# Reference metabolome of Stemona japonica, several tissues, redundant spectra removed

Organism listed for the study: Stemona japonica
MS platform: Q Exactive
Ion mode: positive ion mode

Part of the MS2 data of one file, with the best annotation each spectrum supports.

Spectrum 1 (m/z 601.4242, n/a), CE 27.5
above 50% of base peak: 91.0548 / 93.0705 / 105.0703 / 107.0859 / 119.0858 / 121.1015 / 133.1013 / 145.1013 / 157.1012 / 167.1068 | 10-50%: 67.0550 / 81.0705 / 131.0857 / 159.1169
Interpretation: The ion is C40H57O4+. Likely class: Prenol lipids. Confidence 0.99.
Annotated peaks: m/z 67.0550 C5H7+; m/z 81.0705 C6H9+; m/z 91.0548 C7H7+; m/z 93.0705 C7H9+; m/z 105.0703 C8H9+; m/z 107.0859 C8H11+; m/z 119.0858 C9H11+; m/z 121.1015 C9H13+; m/z 131.0857 C10H11+; m/z 133.1013 C10H13+; m/z 145.1013 C11H13+; m/z 157.1012 C12H13+; m/z 159.1169 C12H15+; m/z 167.1068 C10H15O2+

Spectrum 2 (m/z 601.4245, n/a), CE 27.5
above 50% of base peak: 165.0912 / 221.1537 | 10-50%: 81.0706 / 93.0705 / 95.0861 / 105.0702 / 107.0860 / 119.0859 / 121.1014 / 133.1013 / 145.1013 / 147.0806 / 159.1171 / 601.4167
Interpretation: The ion is C40H57O4+. Confidence 0.98.
Annotated peaks: m/z 81.0706 C6H9+; m/z 93.0705 C7H9+; m/z 95.0861 C7H11+; m/z 105.0702 C8H9+; m/z 107.0860 C8H11+; m/z 119.0859 C9H11+; m/z 121.1014 C9H13+; m/z 133.1013 C10H13+; m/z 145.1013 C11H13+; m/z 147.0806 C10H11O+; m/z 159.1171 C12H15+; m/z 165.0912 C10H13O2+; m/z 221.1537 C14H21O2+

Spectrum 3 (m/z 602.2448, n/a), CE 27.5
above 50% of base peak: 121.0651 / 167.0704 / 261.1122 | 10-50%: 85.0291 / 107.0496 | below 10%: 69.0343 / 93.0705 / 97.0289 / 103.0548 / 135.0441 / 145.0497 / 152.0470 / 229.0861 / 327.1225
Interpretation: Ion C27H40NO14+, likely [M+NH4]+ of C27H36O14; structure open. Likely class: Stilbenes. Confidence 0.99.
Annotated peaks: m/z 69.0343 C4H5O+; m/z 85.0291 C4H5O2+; m/z 93.0705 C7H9+; m/z 97.0289 C5H5O2+; m/z 103.0548 C8H7+; m/z 107.0496 C7H7O+; m/z 121.0651 C8H9O+; m/z 135.0441 C8H7O2+; m/z 145.0497 C6H9O4+; m/z 167.0704 C9H11O3+; m/z 229.0861 C14H13O3+; m/z 261.1122 C15H17O4+; m/z 327.1225 C19H19O5+

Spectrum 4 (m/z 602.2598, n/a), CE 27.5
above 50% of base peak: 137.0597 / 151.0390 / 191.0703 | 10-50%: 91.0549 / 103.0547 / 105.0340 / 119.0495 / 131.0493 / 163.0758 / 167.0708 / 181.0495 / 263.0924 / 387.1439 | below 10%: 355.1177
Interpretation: Ion C31H40NO11+, likely [M+NH4]+ of C31H36O11; structure open. Confidence 0.96.
Annotated peaks: m/z 91.0549 C7H7+; m/z 103.0547 C8H7+; m/z 105.0340 C7H5O+; m/z 119.0495 C8H7O+; m/z 131.0493 C9H7O+; m/z 137.0597 C8H9O2+; m/z 151.0390 C8H7O3+; m/z 163.0758 C10H11O2+; m/z 167.0708 C9H11O3+; m/z 181.0495 C9H9O4+; m/z 191.0703 C11H11O3+; m/z 263.0924 C14H15O5+; m/z 355.1177 C20H19O6+; m/z 387.1439 C21H23O7+

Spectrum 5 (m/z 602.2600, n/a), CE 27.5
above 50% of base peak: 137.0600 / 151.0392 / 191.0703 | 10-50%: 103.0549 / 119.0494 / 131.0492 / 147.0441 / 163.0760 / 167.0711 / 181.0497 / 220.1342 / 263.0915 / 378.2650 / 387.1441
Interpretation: Ion C31H40NO11+, likely [M+NH4]+ of C31H36O11; structure open. Likely class: Furanoid lignans. Confidence 0.95.
Annotated peaks: m/z 103.0549 C8H7+; m/z 119.0494 C8H7O+; m/z 131.0492 C9H7O+; m/z 137.0600 C8H9O2+; m/z 147.0441 C9H7O2+; m/z 151.0392 C8H7O3+; m/z 163.0760 C10H11O2+; m/z 167.0711 C9H11O3+; m/z 181.0497 C9H9O4+; m/z 191.0703 C11H11O3+; m/z 220.1342 C13H18NO2+; m/z 263.0915 C14H15O5+; m/z 387.1441 C21H23O7+

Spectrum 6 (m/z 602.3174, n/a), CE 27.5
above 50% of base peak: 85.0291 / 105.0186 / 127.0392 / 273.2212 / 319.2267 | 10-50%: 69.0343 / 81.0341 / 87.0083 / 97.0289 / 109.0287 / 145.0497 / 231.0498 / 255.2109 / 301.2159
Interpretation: Ion C29H48NO12+, likely [M+NH4]+ of C29H44O12; structure open. Confidence 0.99.
Annotated peaks: m/z 69.0343 C4H5O+; m/z 81.0341 C5H5O+; m/z 85.0291 C4H5O2+; m/z 87.0083 C3H3O3+; m/z 97.0289 C5H5O2+; m/z 105.0186 C3H5O4+; m/z 109.0287 C6H5O2+; m/z 127.0392 C6H7O3+; m/z 145.0497 C6H9O4+; m/z 231.0498 C9H11O7+; m/z 255.2109 C19H27+; m/z 273.2212 C19H29O+; m/z 301.2159 C20H29O2+; m/z 319.2267 C20H31O3+

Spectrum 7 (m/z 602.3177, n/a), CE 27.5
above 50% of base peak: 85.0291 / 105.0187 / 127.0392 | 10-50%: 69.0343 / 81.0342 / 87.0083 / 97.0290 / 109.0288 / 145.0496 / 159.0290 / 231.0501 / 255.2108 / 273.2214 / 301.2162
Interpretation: Ion C29H48NO12+, likely [M+NH4]+ of C29H44O12; structure open. Confidence 0.99.
Annotated peaks: m/z 69.0343 C4H5O+; m/z 81.0342 C5H5O+; m/z 85.0291 C4H5O2+; m/z 87.0083 C3H3O3+; m/z 97.0290 C5H5O2+; m/z 105.0187 C3H5O4+; m/z 109.0288 C6H5O2+; m/z 127.0392 C6H7O3+; m/z 145.0496 C6H9O4+; m/z 159.0290 C6H7O5+; m/z 231.0501 C9H11O7+; m/z 255.2108 C19H27+; m/z 273.2214 C19H29O+; m/z 301.2162 C20H29O2+

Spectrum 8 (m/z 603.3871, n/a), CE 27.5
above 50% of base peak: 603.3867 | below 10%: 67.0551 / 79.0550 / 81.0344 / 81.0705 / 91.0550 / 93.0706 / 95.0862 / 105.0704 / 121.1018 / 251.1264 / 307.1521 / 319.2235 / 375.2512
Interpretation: Ion C33H56NaO8+, likely [M+Na]+ of C33H56O8; structure open. Confidence 0.97.
Annotated peaks: m/z 67.0551 C5H7+; m/z 79.0550 C6H7+; m/z 81.0344 C5H5O+; m/z 81.0705 C6H9+; m/z 91.0550 C7H7+; m/z 93.0706 C7H9+; m/z 95.0862 C7H11+; m/z 105.0704 C8H9+; m/z 121.1018 C9H13+; m/z 251.1264 C12H20NaO4+; m/z 307.1521 C15H24NaO5+; m/z 319.2235 C18H32NaO3+; m/z 375.2512 C21H36NaO4+; m/z 603.3867 precursor

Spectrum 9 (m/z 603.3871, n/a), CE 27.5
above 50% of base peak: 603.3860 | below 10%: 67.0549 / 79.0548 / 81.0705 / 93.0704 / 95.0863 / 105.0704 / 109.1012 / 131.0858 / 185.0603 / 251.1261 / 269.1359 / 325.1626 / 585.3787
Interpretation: Ion C33H56NaO8+, likely [M+Na]+ of C33H56O8; structure open. Confidence 0.97.
Annotated peaks: m/z 67.0549 C5H7+; m/z 79.0548 C6H7+; m/z 81.0705 C6H9+; m/z 93.0704 C7H9+; m/z 95.0863 C7H11+; m/z 105.0704 C8H9+; m/z 109.1012 C8H13+; m/z 131.0858 C10H11+; m/z 185.0603 C12H9O2+; m/z 251.1261 C12H20NaO4+; m/z 269.1359 C12H22NaO5+; m/z 325.1626 C15H26NaO6+; m/z 603.3860 precursor

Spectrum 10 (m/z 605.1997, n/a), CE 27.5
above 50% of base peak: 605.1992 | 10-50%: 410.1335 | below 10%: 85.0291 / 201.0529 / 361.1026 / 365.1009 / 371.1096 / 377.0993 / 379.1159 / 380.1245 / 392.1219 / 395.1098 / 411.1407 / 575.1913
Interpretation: Ion C31H34NaO11+, likely [M+Na]+ of C31H34O11; structure open. Confidence 0.97.
Annotated peaks: m/z 85.0291 C4H5O2+; m/z 201.0529 C10H10NaO3+; m/z 371.1096 C18H20NaO7+; m/z 377.0993 C20H18NaO6+; m/z 379.1159 C20H20NaO6+; m/z 392.1219 C21H21NaO6+•; m/z 395.1098 C20H20NaO7+; m/z 410.1335 C21H23NaO7+•; m/z 411.1407 C21H24NaO7+; m/z 605.1992 precursor
Ranked candidates for C31H34O11 [M+Na]+: COc1cc(C(=O)C(CO)Oc2c(OC)cc(C3Oc4c(OC)cc(C=CCO)cc4C3CO)cc2OC)ccc1O (in silico), p=0.18; none of these, p=0.82

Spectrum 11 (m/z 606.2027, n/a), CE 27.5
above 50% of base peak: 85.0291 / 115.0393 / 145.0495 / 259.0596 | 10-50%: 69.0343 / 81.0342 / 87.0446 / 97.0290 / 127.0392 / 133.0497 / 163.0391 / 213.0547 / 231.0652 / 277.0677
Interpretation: Ion C25H36NO16+, likely [M+NH4]+ of C25H32O16; structure open. Confidence 0.99.
Annotated peaks: m/z 69.0343 C4H5O+; m/z 81.0342 C5H5O+; m/z 85.0291 C4H5O2+; m/z 87.0446 C4H7O2+; m/z 97.0290 C5H5O2+; m/z 115.0393 C5H7O3+; m/z 127.0392 C6H7O3+; m/z 133.0497 C5H9O4+; m/z 145.0495 C6H9O4+; m/z 163.0391 C9H7O3+; m/z 213.0547 C13H9O3+; m/z 231.0652 C13H11O4+; m/z 259.0596 C14H11O5+

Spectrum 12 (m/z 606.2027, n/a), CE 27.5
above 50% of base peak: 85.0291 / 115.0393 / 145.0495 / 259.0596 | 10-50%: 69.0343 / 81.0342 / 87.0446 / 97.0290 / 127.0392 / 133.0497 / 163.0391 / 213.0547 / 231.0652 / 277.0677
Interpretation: Ion C25H36NO16+, likely [M+NH4]+ of C25H32O16; structure open. Confidence 0.99.
Annotated peaks: m/z 69.0343 C4H5O+; m/z 81.0342 C5H5O+; m/z 85.0291 C4H5O2+; m/z 87.0446 C4H7O2+; m/z 97.0290 C5H5O2+; m/z 115.0393 C5H7O3+; m/z 127.0392 C6H7O3+; m/z 133.0497 C5H9O4+; m/z 145.0495 C6H9O4+; m/z 163.0391 C9H7O3+; m/z 213.0547 C13H9O3+; m/z 231.0652 C13H11O4+; m/z 259.0596 C14H11O5+

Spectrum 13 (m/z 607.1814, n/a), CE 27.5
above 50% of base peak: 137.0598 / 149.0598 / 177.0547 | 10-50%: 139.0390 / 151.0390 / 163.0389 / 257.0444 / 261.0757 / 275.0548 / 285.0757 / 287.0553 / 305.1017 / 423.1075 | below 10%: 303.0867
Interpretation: The ion is C32H31O12+. Confidence 0.91.
Annotated peaks: m/z 137.0598 C8H9O2+; m/z 139.0390 C7H7O3+; m/z 149.0598 C9H9O2+; m/z 151.0390 C8H7O3+; m/z 163.0389 C9H7O3+; m/z 177.0547 C10H9O3+; m/z 257.0444 C14H9O5+; m/z 261.0757 C14H13O5+; m/z 275.0548 C14H11O6+; m/z 285.0757 C16H13O5+; m/z 287.0553 C15H11O6+; m/z 303.0867 C16H15O6+; m/z 305.1017 C16H17O6+; m/z 423.1075 C23H19O8+

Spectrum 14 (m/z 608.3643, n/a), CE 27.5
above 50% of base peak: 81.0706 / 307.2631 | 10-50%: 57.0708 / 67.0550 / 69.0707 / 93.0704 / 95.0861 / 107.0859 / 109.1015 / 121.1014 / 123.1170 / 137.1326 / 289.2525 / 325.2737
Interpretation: Ion C29H54NO12+, likely [M+NH4]+ of C29H50O12; structure open. Confidence 0.97.
Annotated peaks: m/z 57.0708 C4H9+; m/z 67.0550 C5H7+; m/z 69.0707 C5H9+; m/z 81.0706 C6H9+; m/z 93.0704 C7H9+; m/z 95.0861 C7H11+; m/z 107.0859 C8H11+; m/z 109.1015 C8H13+; m/z 121.1014 C9H13+; m/z 123.1170 C9H15+; m/z 137.1326 C10H17+; m/z 289.2525 C20H33O+; m/z 307.2631 C20H35O2+; m/z 325.2737 C20H37O3+

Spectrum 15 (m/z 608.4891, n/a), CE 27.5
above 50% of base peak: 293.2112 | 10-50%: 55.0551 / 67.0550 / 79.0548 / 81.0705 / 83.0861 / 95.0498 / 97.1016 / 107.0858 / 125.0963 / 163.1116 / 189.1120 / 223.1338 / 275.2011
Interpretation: Ion C36H66NO6+, likely [M+NH4]+ of C36H62O6; structure open. Confidence 0.94.
Annotated peaks: m/z 55.0551 C4H7+; m/z 67.0550 C5H7+; m/z 79.0548 C6H7+; m/z 81.0705 C6H9+; m/z 83.0861 C6H11+; m/z 95.0498 C6H7O+; m/z 97.1016 C7H13+; m/z 107.0858 C8H11+; m/z 125.0963 C8H13O+; m/z 163.1116 C11H15O+; m/z 189.1120 C9H17O4+; m/z 223.1338 C13H19O3+; m/z 275.2011 C18H27O2+; m/z 293.2112 C18H29O3+

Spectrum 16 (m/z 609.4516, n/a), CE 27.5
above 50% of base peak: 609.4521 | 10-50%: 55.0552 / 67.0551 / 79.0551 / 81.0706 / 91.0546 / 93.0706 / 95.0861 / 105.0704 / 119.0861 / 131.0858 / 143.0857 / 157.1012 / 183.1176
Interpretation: The ion is C39H61O5+. Confidence 0.95.
Annotated peaks: m/z 55.0552 C4H7+; m/z 67.0551 C5H7+; m/z 79.0551 C6H7+; m/z 81.0706 C6H9+; m/z 91.0546 C7H7+; m/z 93.0706 C7H9+; m/z 95.0861 C7H11+; m/z 105.0704 C8H9+; m/z 119.0861 C9H11+; m/z 131.0858 C10H11+; m/z 143.0857 C11H11+; m/z 157.1012 C12H13+; m/z 183.1176 C14H15+; m/z 609.4521 precursor

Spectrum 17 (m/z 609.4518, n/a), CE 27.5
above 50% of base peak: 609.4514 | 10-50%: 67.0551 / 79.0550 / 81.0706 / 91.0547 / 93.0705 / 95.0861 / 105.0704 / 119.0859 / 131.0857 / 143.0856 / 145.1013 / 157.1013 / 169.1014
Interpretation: The ion is C39H61O5+. Confidence 0.95.
Annotated peaks: m/z 67.0551 C5H7+; m/z 79.0550 C6H7+; m/z 81.0706 C6H9+; m/z 91.0547 C7H7+; m/z 93.0705 C7H9+; m/z 95.0861 C7H11+; m/z 105.0704 C8H9+; m/z 119.0859 C9H11+; m/z 131.0857 C10H11+; m/z 143.0856 C11H11+; m/z 145.1013 C11H13+; m/z 157.1013 C12H13+; m/z 169.1014 C13H13+; m/z 609.4514 precursor

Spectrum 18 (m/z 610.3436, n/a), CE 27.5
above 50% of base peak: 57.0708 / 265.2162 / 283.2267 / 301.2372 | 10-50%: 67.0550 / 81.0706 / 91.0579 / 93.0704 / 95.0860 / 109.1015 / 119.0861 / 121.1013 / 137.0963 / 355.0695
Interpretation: Ion C28H52NO13+, likely [M+NH4]+ of C28H48O13; structure open. Confidence 0.95.
Annotated peaks: m/z 57.0708 C4H9+; m/z 67.0550 C5H7+; m/z 81.0706 C6H9+; m/z 93.0704 C7H9+; m/z 95.0860 C7H11+; m/z 109.1015 C8H13+; m/z 119.0861 C9H11+; m/z 121.1013 C9H13+; m/z 137.0963 C9H13O+; m/z 265.2162 C17H29O2+; m/z 283.2267 C17H31O3+; m/z 301.2372 C17H33O4+

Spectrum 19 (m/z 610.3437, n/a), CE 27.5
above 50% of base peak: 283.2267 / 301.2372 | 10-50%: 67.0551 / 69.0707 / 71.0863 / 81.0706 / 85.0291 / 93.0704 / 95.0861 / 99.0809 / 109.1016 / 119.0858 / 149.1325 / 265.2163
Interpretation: Ion C28H52NO13+, likely [M+NH4]+ of C28H48O13; structure open. Confidence 0.95.
Annotated peaks: m/z 67.0551 C5H7+; m/z 69.0707 C5H9+; m/z 71.0863 C5H11+; m/z 81.0706 C6H9+; m/z 85.0291 C4H5O2+; m/z 93.0704 C7H9+; m/z 95.0861 C7H11+; m/z 99.0809 C6H11O+; m/z 109.1016 C8H13+; m/z 119.0858 C9H11+; m/z 149.1325 C11H17+; m/z 265.2163 C17H29O2+; m/z 283.2267 C17H31O3+; m/z 301.2372 C17H33O4+

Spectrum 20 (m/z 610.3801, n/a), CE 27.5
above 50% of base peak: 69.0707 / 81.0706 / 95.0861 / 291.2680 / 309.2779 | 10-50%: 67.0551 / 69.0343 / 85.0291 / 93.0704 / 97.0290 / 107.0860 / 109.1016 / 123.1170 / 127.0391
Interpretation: Ion C29H56NO12+, likely [M+NH4]+ of C29H52O12; structure open. Confidence 0.95.
Annotated peaks: m/z 67.0551 C5H7+; m/z 69.0343 C4H5O+; m/z 69.0707 C5H9+; m/z 81.0706 C6H9+; m/z 85.0291 C4H5O2+; m/z 93.0704 C7H9+; m/z 95.0861 C7H11+; m/z 97.0290 C5H5O2+; m/z 107.0860 C8H11+; m/z 109.1016 C8H13+; m/z 123.1170 C9H15+; m/z 127.0391 C6H7O3+; m/z 291.2680 C20H35O+; m/z 309.2779 C20H37O2+

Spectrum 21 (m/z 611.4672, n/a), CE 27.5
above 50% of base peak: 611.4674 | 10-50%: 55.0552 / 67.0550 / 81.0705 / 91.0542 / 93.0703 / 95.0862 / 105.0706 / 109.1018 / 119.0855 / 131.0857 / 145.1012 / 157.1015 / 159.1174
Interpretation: The ion is C39H63O5+. Confidence 0.99.
Annotated peaks: m/z 55.0552 C4H7+; m/z 67.0550 C5H7+; m/z 81.0705 C6H9+; m/z 91.0542 C7H7+; m/z 93.0703 C7H9+; m/z 95.0862 C7H11+; m/z 105.0706 C8H9+; m/z 109.1018 C8H13+; m/z 119.0855 C9H11+; m/z 131.0857 C10H11+; m/z 145.1012 C11H13+; m/z 157.1015 C12H13+; m/z 159.1174 C12H15+; m/z 611.4674 precursor

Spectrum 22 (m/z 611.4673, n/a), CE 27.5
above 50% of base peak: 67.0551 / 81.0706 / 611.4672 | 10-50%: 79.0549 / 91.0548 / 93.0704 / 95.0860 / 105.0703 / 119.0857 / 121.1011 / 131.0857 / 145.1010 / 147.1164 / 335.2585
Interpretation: The ion is C39H63O5+. Confidence 0.99.
Annotated peaks: m/z 67.0551 C5H7+; m/z 79.0549 C6H7+; m/z 81.0706 C6H9+; m/z 91.0548 C7H7+; m/z 93.0704 C7H9+; m/z 95.0860 C7H11+; m/z 105.0703 C8H9+; m/z 119.0857 C9H11+; m/z 121.1011 C9H13+; m/z 131.0857 C10H11+; m/z 145.1010 C11H13+; m/z 147.1164 C11H15+; m/z 335.2585 C21H35O3+; m/z 611.4672 precursor

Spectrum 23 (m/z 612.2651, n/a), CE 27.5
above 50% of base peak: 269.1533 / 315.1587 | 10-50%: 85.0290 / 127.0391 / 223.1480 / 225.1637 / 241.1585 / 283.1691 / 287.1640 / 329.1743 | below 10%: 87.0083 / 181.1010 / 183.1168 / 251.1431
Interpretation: Ion C29H42NO13+, likely [M+NH4]+ of C29H38O13; structure open. Likely class: Prenol lipids. Confidence 0.99.
Annotated peaks: m/z 85.0290 C4H5O2+; m/z 87.0083 C3H3O3+; m/z 127.0391 C6H7O3+; m/z 181.1010 C14H13+; m/z 183.1168 C14H15+; m/z 223.1480 C17H19+; m/z 225.1637 C17H21+; m/z 241.1585 C17H21O+; m/z 251.1431 C18H19O+; m/z 269.1533 C18H21O2+; m/z 283.1691 C19H23O2+; m/z 287.1640 C18H23O3+; m/z 315.1587 C19H23O4+; m/z 329.1743 C20H25O4+
Ranked candidates for C29H38O13 [M+NH4]+: C=C1CC23CC1CCC2C12CCC(OC4OC(COC(=O)CC(=O)O)C(O)C(O)C4O)C(C)(C(=O)O1)C2C3C(=O)OC (in silico), p=0.13; none of these, p=0.87

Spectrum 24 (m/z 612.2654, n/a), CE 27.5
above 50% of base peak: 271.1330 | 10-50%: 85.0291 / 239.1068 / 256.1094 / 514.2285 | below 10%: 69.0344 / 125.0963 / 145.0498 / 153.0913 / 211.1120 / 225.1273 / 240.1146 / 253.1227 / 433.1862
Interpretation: The ion is C29H42NO13+. Confidence 1.00.
Annotated peaks: m/z 69.0344 C4H5O+; m/z 85.0291 C4H5O2+; m/z 125.0963 C8H13O+; m/z 145.0498 C6H9O4+; m/z 153.0913 C9H13O2+; m/z 211.1120 C15H15O+; m/z 225.1273 C16H17O+; m/z 239.1068 C16H15O2+; m/z 253.1227 C17H17O2+; m/z 256.1094 C16H16O3+•; m/z 271.1330 C17H19O3+; m/z 433.1862 C23H29O8+; m/z 514.2285 C24H36NO11+ loss of C5H6O2

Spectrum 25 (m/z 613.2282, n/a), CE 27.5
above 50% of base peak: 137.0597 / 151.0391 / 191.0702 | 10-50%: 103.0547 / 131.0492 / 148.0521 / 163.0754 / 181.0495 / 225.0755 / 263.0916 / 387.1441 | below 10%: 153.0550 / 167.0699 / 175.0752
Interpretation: Level 3: related to the [M+H]+ ion of HDPP-syringaresinol, COc1cc(C(=O)C(CO)Oc2c(OC)cc(C3OCC4C(c5cc(OC)c(O)c(OC)c5)OCC34)cc2OC)cc(OC)c1O, with -CH2O (-30.0106 Da). That gives C32H36O12 ([M+H]+). The scaffold is a hypothesis.
Annotated peaks: m/z 103.0547 C8H7+; m/z 131.0492 C9H7O+; m/z 137.0597 C8H9O2+; m/z 148.0521 C9H8O2+•; m/z 151.0391 C8H7O3+; m/z 153.0550 C8H9O3+; m/z 163.0754 C10H11O2+; m/z 167.0699 C9H11O3+; m/z 175.0752 C11H11O2+; m/z 181.0495 C9H9O4+; m/z 191.0702 C11H11O3+; m/z 225.0755 C11H13O5+; m/z 263.0916 C14H15O5+; m/z 387.1441 C21H23O7+

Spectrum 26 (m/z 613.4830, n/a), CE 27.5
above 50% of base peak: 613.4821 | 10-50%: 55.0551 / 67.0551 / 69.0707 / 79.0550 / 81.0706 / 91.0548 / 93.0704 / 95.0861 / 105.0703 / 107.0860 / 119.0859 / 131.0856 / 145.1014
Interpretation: Ion C39H65O5+, likely [M+H]+ of C39H64O5; structure open. Confidence 0.96.
Annotated peaks: m/z 55.0551 C4H7+; m/z 67.0551 C5H7+; m/z 69.0707 C5H9+; m/z 79.0550 C6H7+; m/z 81.0706 C6H9+; m/z 91.0548 C7H7+; m/z 93.0704 C7H9+; m/z 95.0861 C7H11+; m/z 105.0703 C8H9+; m/z 107.0860 C8H11+; m/z 119.0859 C9H11+; m/z 131.0856 C10H11+; m/z 145.1014 C11H13+; m/z 613.4821 precursor

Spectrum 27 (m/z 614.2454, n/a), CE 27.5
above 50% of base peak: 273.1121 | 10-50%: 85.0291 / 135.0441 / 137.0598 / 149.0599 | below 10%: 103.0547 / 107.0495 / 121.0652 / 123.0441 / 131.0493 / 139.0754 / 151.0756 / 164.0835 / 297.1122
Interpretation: Ion C28H40NO14+, likely [M+NH4]+ of C28H36O14; structure open. Confidence 1.00.
Annotated peaks: m/z 85.0291 C4H5O2+; m/z 103.0547 C8H7+; m/z 107.0495 C7H7O+; m/z 121.0652 C8H9O+; m/z 131.0493 C9H7O+; m/z 135.0441 C8H7O2+; m/z 137.0598 C8H9O2+; m/z 139.0754 C8H11O2+; m/z 149.0599 C9H9O2+; m/z 151.0756 C9H11O2+; m/z 273.1121 C16H17O4+; m/z 297.1122 C18H17O4+

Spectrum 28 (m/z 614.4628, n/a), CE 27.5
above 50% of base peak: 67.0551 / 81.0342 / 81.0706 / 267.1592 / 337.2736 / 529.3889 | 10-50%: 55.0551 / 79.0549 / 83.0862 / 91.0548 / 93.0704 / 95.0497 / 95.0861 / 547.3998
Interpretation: Ion C34H64NO8+, likely [M+NH4]+ of C34H60O8; structure open. Confidence 0.98.
Annotated peaks: m/z 55.0551 C4H7+; m/z 67.0551 C5H7+; m/z 79.0549 C6H7+; m/z 81.0342 C5H5O+; m/z 81.0706 C6H9+; m/z 83.0862 C6H11+; m/z 91.0548 C7H7+; m/z 93.0704 C7H9+; m/z 95.0497 C6H7O+; m/z 95.0861 C7H11+; m/z 267.1592 C15H23O4+; m/z 337.2736 C21H37O3+; m/z 529.3889 C33H53O5+ loss of CH11NO3; m/z 547.3998 C33H55O6+ loss of CH9NO2

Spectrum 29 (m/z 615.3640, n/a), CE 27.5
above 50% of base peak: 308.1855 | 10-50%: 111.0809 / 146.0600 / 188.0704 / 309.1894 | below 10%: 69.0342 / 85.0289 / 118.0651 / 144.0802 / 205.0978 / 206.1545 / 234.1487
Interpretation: The ion is C34H51N2O8+. Confidence 0.98.
Annotated peaks: m/z 69.0342 C4H5O+; m/z 111.0809 C7H11O+; m/z 146.0600 C9H8NO+; m/z 188.0704 C11H10NO2+; m/z 205.0978 C11H13N2O2+; m/z 234.1487 C14H20NO2+; m/z 308.1855 C17H26NO4+

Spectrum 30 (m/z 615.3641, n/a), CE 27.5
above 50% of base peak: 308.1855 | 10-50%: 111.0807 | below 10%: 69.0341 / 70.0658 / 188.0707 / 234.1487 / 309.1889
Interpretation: The ion is C34H51N2O8+. Confidence 0.98.
Annotated peaks: m/z 111.0807 C7H11O+; m/z 234.1487 C14H20NO2+; m/z 308.1855 C17H26NO4+

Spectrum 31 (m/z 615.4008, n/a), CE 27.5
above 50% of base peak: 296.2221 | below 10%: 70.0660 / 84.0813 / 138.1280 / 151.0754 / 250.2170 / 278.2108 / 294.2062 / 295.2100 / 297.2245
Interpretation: Not annotated.

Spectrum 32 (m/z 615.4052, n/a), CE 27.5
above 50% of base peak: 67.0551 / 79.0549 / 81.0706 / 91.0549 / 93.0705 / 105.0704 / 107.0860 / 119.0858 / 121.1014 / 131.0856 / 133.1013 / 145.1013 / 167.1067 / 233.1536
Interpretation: Ion C40H55O5+, likely [M+H]+ of C40H54O5; structure open. Confidence 0.96.
Annotated peaks: m/z 67.0551 C5H7+; m/z 79.0549 C6H7+; m/z 81.0706 C6H9+; m/z 91.0549 C7H7+; m/z 93.0705 C7H9+; m/z 105.0704 C8H9+; m/z 107.0860 C8H11+; m/z 119.0858 C9H11+; m/z 121.1014 C9H13+; m/z 131.0856 C10H11+; m/z 133.1013 C10H13+; m/z 145.1013 C11H13+; m/z 167.1067 C10H15O2+; m/z 233.1536 C15H21O2+

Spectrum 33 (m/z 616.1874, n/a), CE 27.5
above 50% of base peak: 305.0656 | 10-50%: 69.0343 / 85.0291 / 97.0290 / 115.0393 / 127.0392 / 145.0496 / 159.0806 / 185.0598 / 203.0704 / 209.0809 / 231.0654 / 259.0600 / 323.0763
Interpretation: Ion C26H34NO16+, likely [M+NH4]+ of C26H30O16; structure open. Confidence 0.98.
Annotated peaks: m/z 69.0343 C4H5O+; m/z 85.0291 C4H5O2+; m/z 97.0290 C5H5O2+; m/z 115.0393 C5H7O3+; m/z 127.0392 C6H7O3+; m/z 145.0496 C6H9O4+; m/z 159.0806 C11H11O+; m/z 185.0598 C12H9O2+; m/z 203.0704 C12H11O3+; m/z 209.0809 C11H13O4+; m/z 231.0654 C13H11O4+; m/z 259.0600 C14H11O5+; m/z 305.0656 C15H13O7+; m/z 323.0763 C15H15O8+
Ranked candidates for C26H30O16 [M+NH4]+: O=C1C(OC2OC(COC3OCC(O)C(O)C3O)C(O)C(O)C2O)=C(c2ccc(O)c(O)c2)OC2C=C(O)C=C(O)C12, p=0.14; OCC1OC(OC2=C(c3cc(O)c(O)c(O)c3)OC3C=C(O)C=C(O)C3=C2)C(OC2OCC(O)C(O)C2O)C(O)C1O, p=0.06; none of these, p=0.80
